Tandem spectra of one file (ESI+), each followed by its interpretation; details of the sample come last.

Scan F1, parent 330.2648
105.033=6 (C7H5O+)
114.128=13 (C7H16N+)
123.104=10
125.088=8
144.138=9 (C8H18NO+)
149.060=100 (C9H9O2+)
150.063=10
176.144=7 (C12H18N+)
179.923=12
182.015=6
193.195=7 (C14H25+)
207.125=7
208.032=7
208.130=7
212.052=7
216.101=7
243.044=8
244.987=10
251.181=9
269.081=9
270.028=8
275.114=7
282.160=7
288.992=6
310.235=15
312.252=9 (C18H34NO3+)
313.125=7
313.236=12 (C18H33O4+)
ID: Composition C18H36NO4+; not identified further. Elutes at 222 s.

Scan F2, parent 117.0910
75.044=6 (C3H7O2+)
76.045=4
89.058=25 (C4H9O2+)
98.019=5
100.076=4
117.091=100 (C6H13O2+ precursor)
ID: Likely formula C6H12O2 ([M+H]+, ion C6H13O2+). Elutes at 195 s.
Possible structures for C6H12O2 [M+H]+ (probability): Butyl acetate, CCCCOC(C)=O: 0.37 | ethyl butanoate, CCCC(=O)OCC: 0.20 | Ethyl isobutyrate, CCOC(=O)C(C)C: 0.10 | other: 0.33

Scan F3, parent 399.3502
81.068=6
85.100=16
89.060=6
95.087=11
97.062=5
97.100=11 (C7H13+)
107.084=6
111.118=8 (C8H15+)
115.078=11
117.090=28 (C6H13O2+)
125.097=10 (C8H13O+)
135.106=8
139.112=8 (C9H15O+)
149.133=15 (C11H17+)
165.165=5
167.155=6
177.174=5
181.160=12
185.154=10 (C11H21O2+)
199.172=5
213.188=11
227.202=7
247.249=8
265.254=100 (C18H33O+)
266.259=8
283.264=28 (C18H35O2+)
357.195=5
363.324=8 (C24H43O2+)
ID: Likely formula C24H46O4 ([M+H]+, ion C24H47O4+). Class: Fatty Acyls. Elutes at 488 s.
Possible structures for C24H46O4 [M+H]+ (probability): 9-hexanoyloxyoctadecanoic acid, CCCCCCCCCC(CCCCCCCC(=O)O)OC(=O)CCCCC: 0.13 | 12-hexanoyloxyoctadecanoic acid, CCCCCCC(CCCCCCCCCCC(=O)O)OC(=O)CCCCC: 0.09 | 2,2-bis(hydroxymethyl)butyl (Z)-octadec-9-enoate, CCCCCCCCC=CCCCCCCCC(=O)OCC(CC)(CO)CO: 0.03 | other: 0.75

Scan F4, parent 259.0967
84.082=3
85.022=4
86.106=4
105.033=4 (C7H5O+)
105.066=4
105.945=3
129.001=3
133.065=54 (C9H9O+)
134.071=3
139.039=100 (C7H7O3+)
140.041=7
141.046=4
149.014=4
158.020=4
169.058=3
177.019=7 (C9H5O4+)
200.050=5
200.145=2
211.874=3
219.017=3
223.036=6
223.075=3
227.019=3
237.130=3
238.951=4
241.090=2
259.095=18 (C15H15O4+ precursor)
ID: Composition C15H15O4+; not identified further. This ion alone may not settle the call. Elutes at 158 s.

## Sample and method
Sample origin: Homo sapiens
Acquired on: impact
Time: day 6
Method: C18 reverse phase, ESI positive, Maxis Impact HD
Extract: ethanol-water (9:1)
Material: feces
Clinical group: healthy
Study: Malawi Legume Study
Tags: Stool, metabolomics
